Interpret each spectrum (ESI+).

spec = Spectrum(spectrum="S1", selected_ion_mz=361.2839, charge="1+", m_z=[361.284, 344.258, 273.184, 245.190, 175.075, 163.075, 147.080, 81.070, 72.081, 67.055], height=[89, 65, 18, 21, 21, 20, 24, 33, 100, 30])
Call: Fragment formulas: 344.258 C22H34NO2+, 81.070 C6H9+, 72.081 C4H10N+. Composition C22H37N2O2+; not identified further. (p = 0.99). RT 4.6 min.

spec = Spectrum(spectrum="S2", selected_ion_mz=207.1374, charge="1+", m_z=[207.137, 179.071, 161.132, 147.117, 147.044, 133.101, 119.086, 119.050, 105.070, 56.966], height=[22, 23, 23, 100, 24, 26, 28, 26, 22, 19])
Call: Assigned ions: 147.117 C11H15+, 133.101 C10H13+, 119.086 C9H11+, 119.050 C8H7O+. Composition C13H19O2+; not identified further. (p = 0.98). RT 4.6 min.
Chance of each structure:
CC1(C)CCCC2=C1C1OC(=O)CC1C2 as [M+H]+ (0.06)
CC1=CC23OC(=O)CC2CCCC3CC1 as [M+H]+ (0.05)
Isopolisin B, CC1=CCC(C)(C2(C)CCC(=O)O2)CC1O as [M+H-H2O]+ (0.04)
other (0.85)

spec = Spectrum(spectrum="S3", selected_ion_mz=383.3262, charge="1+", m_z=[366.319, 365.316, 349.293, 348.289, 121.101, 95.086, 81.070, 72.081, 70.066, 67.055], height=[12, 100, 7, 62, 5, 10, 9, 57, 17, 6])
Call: Peaks explained: 365.316 C22H41N2O2+, 348.289 C22H38NO2+, 95.086 C7H11+, 81.070 C6H9+, 72.081 C4H10N+, 70.066 C4H8N+. Ion C22H43N2O3+, likely [M+H]+ of C22H42N2O3; structure open. (p = 0.97). RT 4.6 min.

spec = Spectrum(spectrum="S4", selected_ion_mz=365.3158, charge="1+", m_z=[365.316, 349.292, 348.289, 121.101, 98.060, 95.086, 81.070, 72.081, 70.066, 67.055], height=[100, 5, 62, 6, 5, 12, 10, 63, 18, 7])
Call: Composition C22H41N2O2+; not identified further. (p = 0.99). RT 4.6 min.

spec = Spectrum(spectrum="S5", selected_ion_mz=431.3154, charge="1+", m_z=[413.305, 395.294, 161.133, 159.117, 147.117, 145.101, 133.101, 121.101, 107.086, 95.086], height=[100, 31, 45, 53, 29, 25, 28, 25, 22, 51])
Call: Peaks explained: 413.305 C27H41O3+, 161.133 C12H17+, 159.117 C12H15+, 95.086 C7H11+. Composition C27H43O4+; not identified further. Likely class: Steroids and steroid derivatives. (p = 1.00). RT 4.7 min.

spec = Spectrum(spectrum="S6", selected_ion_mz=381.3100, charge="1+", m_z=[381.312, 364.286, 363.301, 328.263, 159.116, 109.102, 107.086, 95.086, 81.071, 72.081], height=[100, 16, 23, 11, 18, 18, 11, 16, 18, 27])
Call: Ion C22H41N2O3+, likely [M+H]+ of C22H40N2O3; structure open. (p = 0.83). RT 4.7 min.
Chance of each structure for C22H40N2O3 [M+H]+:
CCCCCC(O)C=CC1CCC(=O)C1CCCCC(=O)NCCCCN (in silico) (0.10)
other (0.90)

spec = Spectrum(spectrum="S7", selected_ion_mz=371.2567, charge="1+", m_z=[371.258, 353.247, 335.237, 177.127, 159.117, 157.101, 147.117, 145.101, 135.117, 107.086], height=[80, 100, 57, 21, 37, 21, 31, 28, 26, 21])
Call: Fragment formulas: 353.247 C24H33O2+, 335.237 C24H31O+, 159.117 C12H15+, 147.117 C11H15+, 145.101 C11H13+, 135.117 C10H15+. Composition C24H35O3+; not identified further. Likely class: Steroids and steroid derivatives. (p = 1.00). RT 4.7 min.

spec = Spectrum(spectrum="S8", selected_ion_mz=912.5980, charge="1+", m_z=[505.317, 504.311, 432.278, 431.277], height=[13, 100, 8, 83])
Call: Unknown. RT 4.7 min.

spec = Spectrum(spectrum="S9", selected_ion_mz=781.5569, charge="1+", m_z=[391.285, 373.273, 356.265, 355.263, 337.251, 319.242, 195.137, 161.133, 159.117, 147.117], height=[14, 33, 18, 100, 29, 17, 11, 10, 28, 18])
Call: Composition C48H77O8+; not identified further. Likely class: Steroids and steroid derivatives. (p = 0.98). RT 4.7 min.

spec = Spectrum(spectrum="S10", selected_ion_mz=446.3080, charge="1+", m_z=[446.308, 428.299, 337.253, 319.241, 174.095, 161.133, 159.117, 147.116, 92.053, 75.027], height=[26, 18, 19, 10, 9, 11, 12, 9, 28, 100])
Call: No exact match. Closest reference: Met-bMCA, CSCCC(NC(=O)CCC(C)C1CCC2C3C(O)C(O)C4CC(O)CCC4(C)C3CCC12C)C(=O)O ([M+H-2H2O]+ 504.3142), shifted by -58.0055 (-C2H2O2). Ion formula C27H44NO2S+. Treat the relationship as a lead only. RT 4.7 min.

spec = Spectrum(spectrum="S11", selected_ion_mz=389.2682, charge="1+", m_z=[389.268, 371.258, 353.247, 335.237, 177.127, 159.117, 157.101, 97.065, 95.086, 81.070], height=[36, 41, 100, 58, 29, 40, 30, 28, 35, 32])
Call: Composition C24H37O4+; not identified further. Likely class: Steroids and steroid derivatives. Possibly formed in the source. (p = 1.00). RT 4.8 min.

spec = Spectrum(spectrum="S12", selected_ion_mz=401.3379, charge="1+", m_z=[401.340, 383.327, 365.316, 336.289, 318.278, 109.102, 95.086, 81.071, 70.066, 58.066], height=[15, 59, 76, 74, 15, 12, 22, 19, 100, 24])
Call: Fragment formulas: 383.327 C22H43N2O3+, 365.316 C22H41N2O2+, 336.289 C21H38NO2+, 70.066 C4H8N+. Ion C22H45N2O4+, likely [M+H]+ of C22H44N2O4; structure open. (p = 0.93). RT 4.8 min.

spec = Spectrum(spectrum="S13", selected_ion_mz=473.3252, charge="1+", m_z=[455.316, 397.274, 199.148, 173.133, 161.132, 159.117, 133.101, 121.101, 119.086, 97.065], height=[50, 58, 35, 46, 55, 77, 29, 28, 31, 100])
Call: Peaks explained: 455.316 C29H43O4+, 199.148 C15H19+, 173.133 C13H17+, 161.132 C12H17+, 159.117 C12H15+, 97.065 C6H9O+. Level 3: related to the [M+H-H2O]+ ion of Asiatic Acid, CC1CCC2(C(=O)O)CCC3(C)C(=CCC4C5(C)CC(O)C(O)C(C)(CO)C5CCC43C)C2C1C, with +O -CH2 (+1.9793 Da). That gives C29H45O5+. The formula is firmer than the structure. RT 4.8 min.

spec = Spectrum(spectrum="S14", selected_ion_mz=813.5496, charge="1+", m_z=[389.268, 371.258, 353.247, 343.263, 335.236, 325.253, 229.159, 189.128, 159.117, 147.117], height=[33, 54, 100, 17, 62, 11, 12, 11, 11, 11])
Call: Composition C48H77O10+; not identified further. Likely class: Steroids and steroid derivatives. (p = 0.92). RT 4.8 min.

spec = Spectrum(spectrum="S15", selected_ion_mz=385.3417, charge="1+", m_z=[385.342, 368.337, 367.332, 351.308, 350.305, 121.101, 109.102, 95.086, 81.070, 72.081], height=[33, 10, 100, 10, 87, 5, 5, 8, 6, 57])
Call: Main product ions: 367.332 C22H43N2O2+, 350.305 C22H40NO2+, 95.086 C7H11+, 72.081 C4H10N+. Ion C22H45N2O3+, likely [M+H]+ of C22H44N2O3; structure open. (p = 0.98). RT 4.9 min.

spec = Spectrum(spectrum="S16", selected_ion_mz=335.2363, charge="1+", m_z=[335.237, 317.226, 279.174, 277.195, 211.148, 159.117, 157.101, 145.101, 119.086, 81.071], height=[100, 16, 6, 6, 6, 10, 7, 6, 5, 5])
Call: Peaks explained: 317.226 C24H29+, 279.174 C20H23O+, 277.195 C21H25+, 211.148 C16H19+, 159.117 C12H15+, 157.101 C12H13+. Best ion formula, uncertain: C24H31O+. Possibly formed in the source. (p = 0.54). RT 4.9 min.

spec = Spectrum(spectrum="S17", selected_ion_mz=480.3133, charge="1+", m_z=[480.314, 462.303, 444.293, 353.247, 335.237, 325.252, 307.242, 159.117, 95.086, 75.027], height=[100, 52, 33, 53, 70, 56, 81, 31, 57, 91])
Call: Ion C27H46NO4S+, likely [M+H]+ of C27H45NO4S; structure open. Likely class: Steroids and steroid derivatives. (p = 0.96). RT 4.9 min.
Chance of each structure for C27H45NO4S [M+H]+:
CSCCNC(=O)C=CC(C)C1CCC2C3C(O)C(O)C4CC(O)CCC4(C)C3CCC12C (in silico) (0.11)
CSCCNC(=O)CC=C(C)C1CCC2C3C(O)CC4CC(O)CCC4(C)C3CC(O)C12C (in silico) (0.04)
other (0.85)

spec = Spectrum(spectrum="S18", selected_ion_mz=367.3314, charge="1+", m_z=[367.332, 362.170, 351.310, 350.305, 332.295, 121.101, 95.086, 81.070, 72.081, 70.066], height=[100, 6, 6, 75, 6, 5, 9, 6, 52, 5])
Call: Composition C22H43N2O2+; not identified further. (p = 0.99). RT 4.9 min.

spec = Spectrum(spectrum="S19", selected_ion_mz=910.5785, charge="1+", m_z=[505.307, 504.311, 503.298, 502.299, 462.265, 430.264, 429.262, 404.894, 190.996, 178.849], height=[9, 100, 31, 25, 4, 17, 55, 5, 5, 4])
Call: No annotation. RT 4.9 min.

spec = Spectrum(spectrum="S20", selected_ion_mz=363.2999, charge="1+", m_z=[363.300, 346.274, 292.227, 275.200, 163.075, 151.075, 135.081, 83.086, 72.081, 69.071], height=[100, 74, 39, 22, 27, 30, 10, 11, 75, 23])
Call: Ion C22H39N2O2+, likely [M+H]+ of C22H38N2O2; structure open. (p = 0.81). RT 4.9 min.

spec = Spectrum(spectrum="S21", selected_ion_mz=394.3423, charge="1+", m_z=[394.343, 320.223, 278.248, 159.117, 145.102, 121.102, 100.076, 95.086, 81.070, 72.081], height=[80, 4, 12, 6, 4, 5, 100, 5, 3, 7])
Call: Ion C23H44N3O2+, likely [M+H]+ of C23H43N3O2; structure open. (p = 0.95). RT 4.9 min.
Chance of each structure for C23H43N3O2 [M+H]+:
CCCCCC=CCC=CCCCC(=O)NCCCCNCCCNC(C)=O (in silico) (0.15)
other (0.85)

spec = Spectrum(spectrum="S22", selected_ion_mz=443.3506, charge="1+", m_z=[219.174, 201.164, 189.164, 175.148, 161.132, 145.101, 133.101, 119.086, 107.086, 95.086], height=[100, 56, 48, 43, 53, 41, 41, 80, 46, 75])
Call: Composition C29H47O3+; not identified further. (p = 1.00). RT 5.0 min.

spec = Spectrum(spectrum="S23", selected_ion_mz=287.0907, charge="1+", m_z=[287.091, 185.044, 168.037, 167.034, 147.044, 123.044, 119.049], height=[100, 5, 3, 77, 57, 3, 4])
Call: [M+H]+, C16H14O5, COc1cc(O)c2c(c1)OC(c1ccc(O)cc1)CC2=O, Sakuranetin [level 2]. Compound class: Flavonoids. RT 5.0 min.

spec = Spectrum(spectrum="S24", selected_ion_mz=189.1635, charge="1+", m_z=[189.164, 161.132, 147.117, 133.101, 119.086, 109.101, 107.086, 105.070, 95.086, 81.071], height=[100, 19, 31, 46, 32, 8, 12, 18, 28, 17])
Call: Composition C14H21+; not identified further. (p = 1.00). RT 5.0 min.

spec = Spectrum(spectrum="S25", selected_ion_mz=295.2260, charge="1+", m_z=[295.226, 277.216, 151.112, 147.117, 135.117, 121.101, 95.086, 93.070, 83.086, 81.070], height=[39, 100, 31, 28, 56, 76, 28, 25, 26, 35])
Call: Composition C18H31O3+; not identified further. (p = 1.00). RT 5.0 min.

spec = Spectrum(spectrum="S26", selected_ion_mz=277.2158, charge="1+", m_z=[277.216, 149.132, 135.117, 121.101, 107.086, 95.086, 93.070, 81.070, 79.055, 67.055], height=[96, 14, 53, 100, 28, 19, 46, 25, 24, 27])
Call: Fragments: 135.117 C10H15+, 121.101 C9H13+, 93.070 C7H9+. Composition C18H29O2+; not identified further. (p = 1.00). RT 5.0 min.

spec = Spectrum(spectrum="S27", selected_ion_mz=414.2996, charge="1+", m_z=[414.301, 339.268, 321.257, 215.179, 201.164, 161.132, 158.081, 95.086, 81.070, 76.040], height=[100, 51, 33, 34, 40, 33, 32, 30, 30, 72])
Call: Fragments: 339.268 C24H35O+, 215.179 C16H23+, 201.164 C15H21+, 76.040 C2H6NO2+. Neutral formula C26H43NO5 ([M+H-2H2O]+); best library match Glycoursodeoxycholic acid, SMILES CC(CCC(=O)NCC(=O)O)C1CCC2C3C(O)CC4CC(O)CCC4(C)C3CCC12C. Could also be glycodeoxycholic acid (CC(CCC(=O)NCC(=O)O)C1CCC2C3CCC4CC(O)CCC4(C)C3CC(O)C12C). Class: Lipids and lipid-like molecules / Steroids and steroid derivatives. RT 5.1 min.

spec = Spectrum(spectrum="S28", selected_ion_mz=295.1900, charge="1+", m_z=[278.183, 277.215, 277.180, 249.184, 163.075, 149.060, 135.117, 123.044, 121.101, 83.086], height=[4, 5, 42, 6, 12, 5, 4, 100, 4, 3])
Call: Ion C17H27O4+, likely [M+H]+ of C17H26O4; structure open. (p = 0.99). RT 5.1 min.
Chance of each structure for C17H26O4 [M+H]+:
O=C(O)CCCCCCCCCCc1cc(O)cc(O)c1 (in silico) (0.20)
11-(3,4-dihydroxyphenyl)undecanoic acid, O=C(O)CCCCCCCCCCc1ccc(O)c(O)c1 (0.04)
other (0.76)

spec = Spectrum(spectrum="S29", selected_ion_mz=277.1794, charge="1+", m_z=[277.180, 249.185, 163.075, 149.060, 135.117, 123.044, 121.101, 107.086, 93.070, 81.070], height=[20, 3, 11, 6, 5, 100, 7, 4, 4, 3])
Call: Composition C17H25O3+; not identified further. (p = 0.99). RT 5.1 min.

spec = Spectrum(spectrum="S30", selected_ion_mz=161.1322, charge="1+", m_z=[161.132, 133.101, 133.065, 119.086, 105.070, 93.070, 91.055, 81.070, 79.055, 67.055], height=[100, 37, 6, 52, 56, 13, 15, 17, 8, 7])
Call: Composition C12H17+; not identified further. (p = 0.99). RT 5.1 min.

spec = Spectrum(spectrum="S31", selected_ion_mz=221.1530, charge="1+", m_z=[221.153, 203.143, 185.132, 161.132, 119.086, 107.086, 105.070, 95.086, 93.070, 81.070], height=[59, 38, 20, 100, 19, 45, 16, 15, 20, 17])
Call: Fragments: 203.143 C14H19O+, 185.132 C14H17+, 161.132 C12H17+, 119.086 C9H11+, 107.086 C8H11+, 93.070 C7H9+. Ion C14H21O2+, likely [M+H]+ of C14H20O2; structure open. (p = 0.86). RT 5.1 min.

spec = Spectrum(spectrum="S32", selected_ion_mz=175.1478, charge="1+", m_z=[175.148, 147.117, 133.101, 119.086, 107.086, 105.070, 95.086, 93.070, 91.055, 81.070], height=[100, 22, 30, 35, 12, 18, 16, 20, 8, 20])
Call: Composition C13H19+; not identified further. (p = 1.00). RT 5.1 min.

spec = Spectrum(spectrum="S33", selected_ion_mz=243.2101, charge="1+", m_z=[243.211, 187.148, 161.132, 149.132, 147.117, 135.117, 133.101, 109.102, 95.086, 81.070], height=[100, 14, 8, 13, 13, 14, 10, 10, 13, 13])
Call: Peaks explained: 187.148 C14H19+, 135.117 C10H15+. Composition C18H27+; not identified further. (p = 1.00). RT 5.1 min.

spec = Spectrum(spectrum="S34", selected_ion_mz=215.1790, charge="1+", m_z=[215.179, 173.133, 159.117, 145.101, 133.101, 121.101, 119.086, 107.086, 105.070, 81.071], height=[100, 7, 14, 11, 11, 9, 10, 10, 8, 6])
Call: Composition C16H23+; not identified further. (p = 1.00). RT 5.1 min.

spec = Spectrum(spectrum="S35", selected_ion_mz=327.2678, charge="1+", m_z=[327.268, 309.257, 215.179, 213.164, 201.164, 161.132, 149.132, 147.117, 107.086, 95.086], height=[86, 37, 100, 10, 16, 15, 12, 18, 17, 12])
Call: Fragment formulas: 309.257 C23H33+, 215.179 C16H23+, 201.164 C15H21+, 161.132 C12H17+, 147.117 C11H15+, 107.086 C8H11+. Composition C23H35O+; not identified further. Likely class: Steroids and steroid derivatives. (p = 1.00). RT 5.1 min.

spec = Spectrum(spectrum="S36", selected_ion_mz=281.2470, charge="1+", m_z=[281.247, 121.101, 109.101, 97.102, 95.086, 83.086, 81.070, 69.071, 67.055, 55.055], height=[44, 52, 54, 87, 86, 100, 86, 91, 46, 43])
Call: Composition C18H33O2+; not identified further. Likely class: Fatty Acyls. (p = 1.00). RT 5.2 min.

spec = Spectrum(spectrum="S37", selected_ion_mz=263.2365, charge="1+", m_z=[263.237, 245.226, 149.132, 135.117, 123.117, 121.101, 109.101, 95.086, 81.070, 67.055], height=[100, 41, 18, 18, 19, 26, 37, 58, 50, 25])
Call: Fragments: 245.226 C18H29+, 95.086 C7H11+, 81.070 C6H9+. Composition C18H31O+; not identified further. Likely class: Fatty Acyls. (p = 1.00). RT 5.2 min.

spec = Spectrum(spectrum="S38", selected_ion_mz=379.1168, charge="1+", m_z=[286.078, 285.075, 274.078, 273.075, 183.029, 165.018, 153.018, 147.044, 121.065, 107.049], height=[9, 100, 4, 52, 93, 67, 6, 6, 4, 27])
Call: Ion C22H19O6+, likely [M+H]+ of C22H18O6; structure open. Likely class: Diarylheptanoids. (p = 1.00). RT 5.2 min.
Chance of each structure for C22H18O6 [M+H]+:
Phelligrin A, O=C1CC(c2ccc(O)cc2)Oc2cc(O)c(Cc3ccccc3O)c(O)c21 (0.13)
O=C1CC(c2ccc(O)cc2)Oc2c(Cc3ccccc3O)c(O)cc(O)c21 (in silico) (0.04)
other (0.83)

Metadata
Source: Rattus norvegicus
Instrument: Q Exactive
Strain: Sprague Dawley
Time: time point 1
Treatment: prebiotic diet (GOS and polydextrose)
Method: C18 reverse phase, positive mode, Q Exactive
Extract: methanol-water methanol-water (1:1)
Latitude and longitude as deposited: 42.06 N, 87.67 W
Material: feces
Title: ONR Primary - Stool and Plasma
Keywords: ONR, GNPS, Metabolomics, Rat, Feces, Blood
